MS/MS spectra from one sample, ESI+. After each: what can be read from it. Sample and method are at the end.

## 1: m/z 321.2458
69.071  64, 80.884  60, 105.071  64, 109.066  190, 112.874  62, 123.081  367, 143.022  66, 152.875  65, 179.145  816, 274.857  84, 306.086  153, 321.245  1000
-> Composition C20H33O3+; not identified further. (p = 1.00). Elutes at 453 s.
Peaks:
321.245 precursor
179.145 C12H19O+
123.081 C8H11O+
109.066 C7H9O+
105.071 C8H9+
69.071 C5H9+
Chance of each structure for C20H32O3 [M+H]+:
12,15-Epoxy-13,14-dimethyloctadeca-12,14,16-trienoic acid, CC=Cc1oc(CCCCCCCCCCC(=O)O)c(C)c1C (6%)
CCCCCc1oc(C=CCCCCCCC(=O)O)c(C)c1C (in silico) (4%)
CCCCCCCC=C1C(=O)C=CC1CCCCCCC(=O)O (4%)
not listed (86%)

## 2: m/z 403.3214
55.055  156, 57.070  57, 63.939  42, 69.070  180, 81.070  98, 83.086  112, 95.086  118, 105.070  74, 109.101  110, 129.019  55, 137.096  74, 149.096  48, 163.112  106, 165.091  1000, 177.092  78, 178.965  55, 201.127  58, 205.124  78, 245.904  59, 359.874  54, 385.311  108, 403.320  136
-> Composition C26H43O3+; not identified further. (p = 0.99). Elutes at 530 s.
Peaks:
403.320 precursor
385.311 C26H41O2+ (H2O lost)
205.124 C13H17O2+
201.127 C14H17O+
177.092 C11H13O2+
165.091 C10H13O2+
163.112 C11H15O+
149.096 C10H13O+
137.096 C9H13O+
109.101 C8H13+
105.070 C8H9+
95.086 C7H11+
83.086 C6H11+
81.070 C6H9+
69.070 C5H9+
57.070 C4H9+
55.055 C4H7+
Chance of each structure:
CC(=O)Oc1c(C)c(C)c2c(c1C)CCC(C)(CCCC(C)CCCC(C)C)O2 as [M+H]+ (22%)
Cc1c(C)c2c(c(C)c1O)CCC(C)(CCCC(C)CCCC(C)CCC=O)O2 as [M+H]+ (in silico) (9%)
Cc1c(C)c2c(c(C)c1OCOCO)CCC(C)(CCCC(C)CCCC(C)C)O2 as [M+H-H2O]+ (5%)
CCCCCCCCCCCCC1(C)CCc2c(C=O)c(OC)c(C)c(C)c2O1 as [M+H]+ (5%)
not listed (59%)

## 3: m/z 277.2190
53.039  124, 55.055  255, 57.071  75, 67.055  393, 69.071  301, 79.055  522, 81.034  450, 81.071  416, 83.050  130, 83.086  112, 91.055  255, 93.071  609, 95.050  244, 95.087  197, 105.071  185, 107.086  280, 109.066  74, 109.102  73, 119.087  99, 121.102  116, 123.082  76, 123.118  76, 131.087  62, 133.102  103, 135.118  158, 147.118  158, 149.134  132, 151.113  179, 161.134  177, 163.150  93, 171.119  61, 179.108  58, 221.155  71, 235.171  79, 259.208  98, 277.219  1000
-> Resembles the [M+H]+ spectrum of FA 18:3;O (m/z 295.2268); the precursor differs by -H2O. 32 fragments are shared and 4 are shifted. That gives C18H29O2+. Suggests water lost: an anhydro form, or an in-source dehydration ion of the same compound. The link is tentative. Elutes at 464 s.
Peaks:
277.219 precursor
259.208 C18H27O+ (H2O lost)
161.134 C12H17+
151.113 C10H15O+
149.134 C11H17+
147.118 C11H15+
135.118 C10H15+
133.102 C10H13+
131.087 C10H11+
123.118 C9H15+
123.082 C8H11O+
121.102 C9H13+
119.087 C9H11+
109.102 C8H13+
109.066 C7H9O+
107.086 C8H11+
105.071 C8H9+
95.087 C7H11+
95.050 C6H7O+
93.071 C7H9+
91.055 C7H7+
83.086 C6H11+
83.050 C5H7O+
81.071 C6H9+
81.034 C5H5O+
79.055 C6H7+
69.071 C5H9+
67.055 C5H7+
57.071 C4H9+
55.055 C4H7+

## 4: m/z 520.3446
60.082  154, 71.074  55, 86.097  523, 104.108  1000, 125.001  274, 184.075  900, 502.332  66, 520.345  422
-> C26H50NO7P, [M+H]+: LPC 18:2 or an isomer (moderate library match). The chain is known only by its carbons and double bonds. Elutes at 447 s.
Peaks:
520.345 precursor
125.001 C2H6O4P+
104.108 C5H14NO+
86.097 C5H12N+

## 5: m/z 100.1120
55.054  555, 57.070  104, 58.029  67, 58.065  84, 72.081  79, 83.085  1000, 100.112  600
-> Composition C6H14N+; not identified further. (p = 1.00). Elutes at 558 s.
Peaks:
100.112 precursor
83.085 C6H11+ (NH3 lost)
72.081 C4H10N+ (C2H4 lost)
58.065 C3H8N+ (C3H6 lost)
57.070 C4H9+ (C2H5N lost)
55.054 C4H7+ (C2H7N lost)

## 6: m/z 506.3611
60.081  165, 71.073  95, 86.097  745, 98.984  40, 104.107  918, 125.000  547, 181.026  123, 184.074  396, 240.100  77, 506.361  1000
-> Ion formula probably C26H53NO6P+. Another ion of the same compound would help confirm this. (p = 0.60). Elutes at 481 s.
Peaks:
506.361 precursor
240.100 C8H19NO5P+
184.074 C5H15NO4P+
181.026 C5H10O5P+
125.000 C2H6O4P+
104.107 C5H14NO+
98.984 H4O4P+
86.097 C5H12N+
60.081 C3H10N+

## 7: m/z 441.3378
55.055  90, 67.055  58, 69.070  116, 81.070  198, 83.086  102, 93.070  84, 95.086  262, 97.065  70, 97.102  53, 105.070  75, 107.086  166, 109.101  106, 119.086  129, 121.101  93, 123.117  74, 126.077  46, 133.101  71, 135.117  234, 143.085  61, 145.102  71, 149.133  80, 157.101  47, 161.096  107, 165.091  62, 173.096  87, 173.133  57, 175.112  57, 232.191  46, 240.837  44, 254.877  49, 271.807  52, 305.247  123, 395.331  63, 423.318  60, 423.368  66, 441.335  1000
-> Composition C29H45O3+; not identified further. (p = 1.00). Elutes at 518 s.
Peaks:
441.335 precursor
395.331 C28H43O+ (CH2O2 lost)
305.247 C20H33O2+
175.112 C12H15O+
173.133 C13H17+
173.096 C12H13O+
165.091 C10H13O2+
161.096 C11H13O+
157.101 C12H13+
149.133 C11H17+
145.102 C11H13+
143.085 C11H11+
135.117 C10H15+
133.101 C10H13+
123.117 C9H15+
121.101 C9H13+
119.086 C9H11+
109.101 C8H13+
107.086 C8H11+
105.070 C8H9+
97.102 C7H13+
97.065 C6H9O+
95.086 C7H11+
93.070 C7H9+
83.086 C6H11+
81.070 C6H9+
69.070 C5H9+
67.055 C5H7+
55.055 C4H7+

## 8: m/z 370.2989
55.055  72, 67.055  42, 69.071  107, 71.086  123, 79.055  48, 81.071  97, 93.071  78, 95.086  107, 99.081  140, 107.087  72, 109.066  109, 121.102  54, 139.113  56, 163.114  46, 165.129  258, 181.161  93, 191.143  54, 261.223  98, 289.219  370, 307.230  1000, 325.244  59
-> Ion C21H40NO4+, likely [M+NH4]+ of C21H36O4; structure open. (p = 0.96). Elutes at 435 s.
Peaks:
307.230 C19H31O3+ (C2H9NO lost)
289.219 C19H29O2+ (C2H11NO2 lost)
261.223 C18H29O+
191.143 C13H19O+
181.161 C12H21O+
165.129 C11H17O+
139.113 C9H15O+
121.102 C9H13+
109.066 C7H9O+
107.087 C8H11+
99.081 C6H11O+
95.086 C7H11+
93.071 C7H9+
81.071 C6H9+
79.055 C6H7+
71.086 C5H11+
69.071 C5H9+
67.055 C5H7+
55.055 C4H7+

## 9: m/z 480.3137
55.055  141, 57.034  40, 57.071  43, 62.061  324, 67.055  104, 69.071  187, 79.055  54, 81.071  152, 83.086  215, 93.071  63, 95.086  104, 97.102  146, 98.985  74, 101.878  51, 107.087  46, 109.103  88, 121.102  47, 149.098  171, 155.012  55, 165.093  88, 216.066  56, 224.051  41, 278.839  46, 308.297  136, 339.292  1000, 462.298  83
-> Lipid LPE 18:1 (C23H46NO7P, [M+H]+); chains and positions are not fixed. (p = 0.96). Elutes at 471 s.
Peaks:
462.298 C23H45NO6P+ (H2O lost)
339.292 C21H39O3+
308.297 C20H38NO+
165.093 C10H13O2+
149.098 C10H13O+
121.102 C9H13+
109.103 C8H13+
107.087 C8H11+
98.985 H4O4P+
97.102 C7H13+
95.086 C7H11+
93.071 C7H9+
83.086 C6H11+
81.071 C6H9+
79.055 C6H7+
69.071 C5H9+
67.055 C5H7+
62.061 C2H8NO+
57.071 C4H9+
57.034 C3H5O+
55.055 C4H7+

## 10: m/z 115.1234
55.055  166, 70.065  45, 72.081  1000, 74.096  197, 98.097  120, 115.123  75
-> Ion C6H15N2+, likely [M+H]+ of C6H14N2; structure open. (p = 0.96). Elutes at 586 s.
Peaks:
115.123 precursor
98.097 C6H12N+ (NH3 lost)
74.096 C4H12N+ (C2H3N lost)
72.081 C4H10N+ (C2H5N lost)
70.065 C4H8N+ (C2H7N lost)
55.055 C4H7+ (C2H8N2 lost)

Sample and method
Source: Mus musculus
MS platform: Q Exactive
Data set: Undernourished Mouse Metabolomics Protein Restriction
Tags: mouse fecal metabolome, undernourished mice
